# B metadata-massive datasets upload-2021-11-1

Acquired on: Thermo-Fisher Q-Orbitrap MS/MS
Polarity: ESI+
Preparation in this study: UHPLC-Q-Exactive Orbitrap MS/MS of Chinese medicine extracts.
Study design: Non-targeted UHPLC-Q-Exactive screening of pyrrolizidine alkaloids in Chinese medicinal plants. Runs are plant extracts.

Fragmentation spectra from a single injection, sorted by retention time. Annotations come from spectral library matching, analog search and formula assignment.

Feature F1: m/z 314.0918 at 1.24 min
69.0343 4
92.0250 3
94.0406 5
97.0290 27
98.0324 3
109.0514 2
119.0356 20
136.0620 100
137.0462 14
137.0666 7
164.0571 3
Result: Tentative: 5'-Deoxy-5'-(methylsulfinyl)adenosine (C11H15N5O4S, [M+H]+), CS(=O)CC1OC(n2cnc3c(N)ncnc32)C(O)C1O, or a close isomer. Compound class: Nucleosides, nucleotides, and analogues / 5'-deoxyribonucleosides.
Peak formulas, by exact mass: 69.0343 C4H5O+ | 97.0290 C5H5O2+ | 119.0356 C5H3N4+ | 136.0620 C5H6N5+ | 164.0571 C6H6N5O+

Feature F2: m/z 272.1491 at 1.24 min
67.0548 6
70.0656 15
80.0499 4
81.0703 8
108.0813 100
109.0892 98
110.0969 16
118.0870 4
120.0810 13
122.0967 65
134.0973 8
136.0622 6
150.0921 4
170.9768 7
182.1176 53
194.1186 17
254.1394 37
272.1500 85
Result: Best ion formula, uncertain: C13H22NO5+.
Peak formulas, by exact mass: 67.0548 C5H7+ | 70.0656 C4H8N+ | 80.0499 C5H6N+ | 81.0703 C6H9+ | 108.0813 C7H10N+ | 110.0969 C7H12N+ | 118.0870 C5H12NO2+ | 120.0810 C8H10N+ | 122.0967 C8H12N+ | 134.0973 C9H12N+ | 150.0921 C9H12NO+ | 182.1176 C10H16NO2+ | 194.1186 C11H16NO2+ | 254.1394 C13H20NO4+ | 272.1500 C13H22NO5+ (precursor)

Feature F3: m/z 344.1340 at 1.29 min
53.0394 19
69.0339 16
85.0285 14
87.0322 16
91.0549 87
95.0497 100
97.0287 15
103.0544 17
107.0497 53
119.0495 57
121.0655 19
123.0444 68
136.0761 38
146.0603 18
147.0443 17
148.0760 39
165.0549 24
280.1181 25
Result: The ion is C15H22NO8+. Likely class: Carboxylic acids and derivatives.
Peak formulas, by exact mass: 53.0394 C4H5+ | 69.0339 C4H5O+ | 85.0285 C4H5O2+ | 91.0549 C7H7+ | 95.0497 C6H7O+ | 97.0287 C5H5O2+ | 103.0544 C8H7+ | 107.0497 C7H7O+ | 119.0495 C8H7O+ | 121.0655 C8H9O+ | 123.0444 C7H7O2+ | 136.0761 C8H10NO+ | 146.0603 C9H8NO+ | 147.0443 C9H7O2+ | 148.0760 C9H10NO+ | 165.0549 C9H9O3+ | 280.1181 C14H18NO5+

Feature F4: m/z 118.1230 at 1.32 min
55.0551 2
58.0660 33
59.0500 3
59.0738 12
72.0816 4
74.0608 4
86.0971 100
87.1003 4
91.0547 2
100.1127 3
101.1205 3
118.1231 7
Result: The ion is C6H16NO+.
Peak formulas, by exact mass: 58.0660 C3H8N+ | 86.0971 C5H12N+ | 118.1231 C6H16NO+ (precursor)
Structure candidates for C6H15NO [M+H]+, most likely first: N,N-diethylethanamine oxide, CC[N+]([O-])(CC)CC (0.11) | something else (0.89)

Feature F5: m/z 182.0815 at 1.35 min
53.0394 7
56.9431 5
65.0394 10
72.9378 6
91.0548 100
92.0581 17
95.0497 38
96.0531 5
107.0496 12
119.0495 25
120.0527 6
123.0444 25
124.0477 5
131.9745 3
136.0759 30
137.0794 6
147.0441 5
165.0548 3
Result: Putatively Tyrosine (C9H11NO3, [M+H]+): NC(Cc1ccc(O)cc1)C(=O)O. (Organic acids and derivatives / Carboxylic acids and derivatives).
Peak formulas, by exact mass: 65.0394 C5H5+ | 91.0548 C7H7+ benzyl/tropylium | 95.0497 C6H7O+ | 107.0496 C7H7O+ hydroxybenzyl | 119.0495 C8H7O+ | 123.0444 C7H7O2+ | 136.0759 C8H10NO+ tyrosine immonium | 147.0441 C9H7O2+ | 165.0548 C9H9O3+

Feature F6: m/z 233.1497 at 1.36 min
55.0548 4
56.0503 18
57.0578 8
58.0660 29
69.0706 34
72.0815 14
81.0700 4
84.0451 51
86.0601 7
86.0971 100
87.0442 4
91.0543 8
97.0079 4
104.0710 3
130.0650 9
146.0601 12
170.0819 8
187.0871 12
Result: C10H21N2O4+; most likely C10H20N2O4 as [M+H]+. No structure assigned. Likely class: Carboxylic acids and derivatives.
Peak formulas, by exact mass: 56.0503 C3H6N+ | 58.0660 C3H8N+ | 69.0706 C5H9+ | 72.0815 C4H10N+ | 84.0451 C4H6NO+ | 86.0601 C4H8NO+ | 86.0971 C5H12N+ | 91.0543 C7H7+ | 130.0650 C9H8N+ | 170.0819 C8H12NO3+
Structure candidates for C10H20N2O4 [M+H]+, most likely first: Ile-Thr, CCC(C)C(N)C(=O)NC(C(=O)O)C(C)O (0.44) | something else (0.56)

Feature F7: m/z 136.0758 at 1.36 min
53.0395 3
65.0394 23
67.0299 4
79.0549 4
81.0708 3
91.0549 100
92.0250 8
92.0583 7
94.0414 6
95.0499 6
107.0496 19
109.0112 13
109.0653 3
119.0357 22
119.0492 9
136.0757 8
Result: The ion is C8H10NO+. Likely class: Phenols. Possibly formed in the source.
Peak formulas, by exact mass: 65.0394 C5H5+ | 79.0549 C6H7+ | 91.0549 C7H7+ | 95.0499 C6H7O+ | 107.0496 C7H7O+ | 119.0492 C8H7O+ | 136.0757 C8H10NO+ (precursor)

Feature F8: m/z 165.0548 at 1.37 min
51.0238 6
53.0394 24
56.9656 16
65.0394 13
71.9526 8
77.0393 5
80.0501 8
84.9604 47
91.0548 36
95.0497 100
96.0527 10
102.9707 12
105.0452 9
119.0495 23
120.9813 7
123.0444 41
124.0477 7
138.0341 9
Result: The ion is C9H9O3+.
Peak formulas, by exact mass: 51.0238 C4H3+ | 53.0394 C4H5+ | 65.0394 C5H5+ | 77.0393 C6H5+ | 91.0548 C7H7+ | 95.0497 C6H7O+ | 119.0495 C8H7O+ | 123.0444 C7H7O2+

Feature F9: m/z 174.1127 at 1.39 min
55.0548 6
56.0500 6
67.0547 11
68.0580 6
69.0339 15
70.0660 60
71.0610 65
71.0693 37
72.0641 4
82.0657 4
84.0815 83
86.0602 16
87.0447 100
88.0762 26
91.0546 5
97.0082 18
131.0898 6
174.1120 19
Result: C8H16NO3+; most likely C8H15NO3 as [M+H]+. No structure assigned.
Peak formulas, by exact mass: 55.0548 C4H7+ | 56.0500 C3H6N+ | 67.0547 C5H7+ | 69.0339 C4H5O+ | 70.0660 C4H8N+ | 84.0815 C5H10N+ | 86.0602 C4H8NO+ | 87.0447 C4H7O2+ | 88.0762 C4H10NO+ | 91.0546 C7H7+ | 174.1120 C8H16NO3+ (precursor)

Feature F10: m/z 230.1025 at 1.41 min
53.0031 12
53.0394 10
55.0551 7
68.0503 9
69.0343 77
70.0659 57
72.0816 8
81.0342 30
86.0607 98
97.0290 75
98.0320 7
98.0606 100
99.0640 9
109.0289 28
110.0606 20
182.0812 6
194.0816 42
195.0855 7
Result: The ion is C10H16NO5+.
Peak formulas, by exact mass: 53.0031 C3HO+ | 53.0394 C4H5+ | 55.0551 C4H7+ | 68.0503 C4H6N+ | 69.0343 C4H5O+ | 70.0659 C4H8N+ | 72.0816 C4H10N+ | 81.0342 C5H5O+ | 86.0607 C4H8NO+ | 97.0290 C5H5O2+ | 98.0606 C5H8NO+ | 109.0289 C6H5O2+ | 110.0606 C6H8NO+ | 182.0812 C9H12NO3+ | 194.0816 C10H12NO3+
Structure candidates for C10H17NO6 [M+H-H2O]+, most likely first: 1-[(2,3,4,5-tetrahydroxyoxan-2-yl)methyl]pyrrolidin-2-one, O=C1CCCN1CC1(O)OCC(O)C(O)C1O (0.21) | O=C1CCCN1CC1(O)OC(CO)C(O)C1O (in silico) (0.08) | something else (0.71)

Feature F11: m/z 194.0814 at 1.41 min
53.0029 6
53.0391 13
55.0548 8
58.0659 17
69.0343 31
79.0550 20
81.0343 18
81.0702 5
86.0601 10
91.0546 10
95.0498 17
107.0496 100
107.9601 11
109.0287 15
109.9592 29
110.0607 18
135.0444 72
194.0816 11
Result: The ion is C10H12NO3+. Possibly formed in the source.
Peak formulas, by exact mass: 53.0029 C3HO+ | 53.0391 C4H5+ | 55.0548 C4H7+ | 58.0659 C3H8N+ | 69.0343 C4H5O+ | 79.0550 C6H7+ | 81.0343 C5H5O+ | 81.0702 C6H9+ | 86.0601 C4H8NO+ | 91.0546 C7H7+ | 95.0498 C6H7O+ | 107.0496 C7H7O+ | 109.0287 C6H5O2+ | 110.0607 C6H8NO+ | 135.0444 C8H7O2+ | 194.0816 C10H12NO3+ (precursor)

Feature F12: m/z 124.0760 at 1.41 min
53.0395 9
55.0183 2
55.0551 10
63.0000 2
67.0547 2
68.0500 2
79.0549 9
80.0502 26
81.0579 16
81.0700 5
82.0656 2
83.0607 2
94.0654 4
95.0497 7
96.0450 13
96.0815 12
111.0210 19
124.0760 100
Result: The ion is C7H10NO+.
Peak formulas, by exact mass: 53.0395 C4H5+ | 55.0183 C3H3O+ | 55.0551 C4H7+ | 67.0547 C5H7+ | 68.0500 C4H6N+ | 79.0549 C6H7+ | 80.0502 C5H6N+ | 81.0700 C6H9+ | 82.0656 C5H8N+ | 94.0654 C6H8N+ | 95.0497 C6H7O+ | 96.0450 C5H6NO+ | 96.0815 C6H10N+ | 124.0760 C7H10NO+ (precursor)
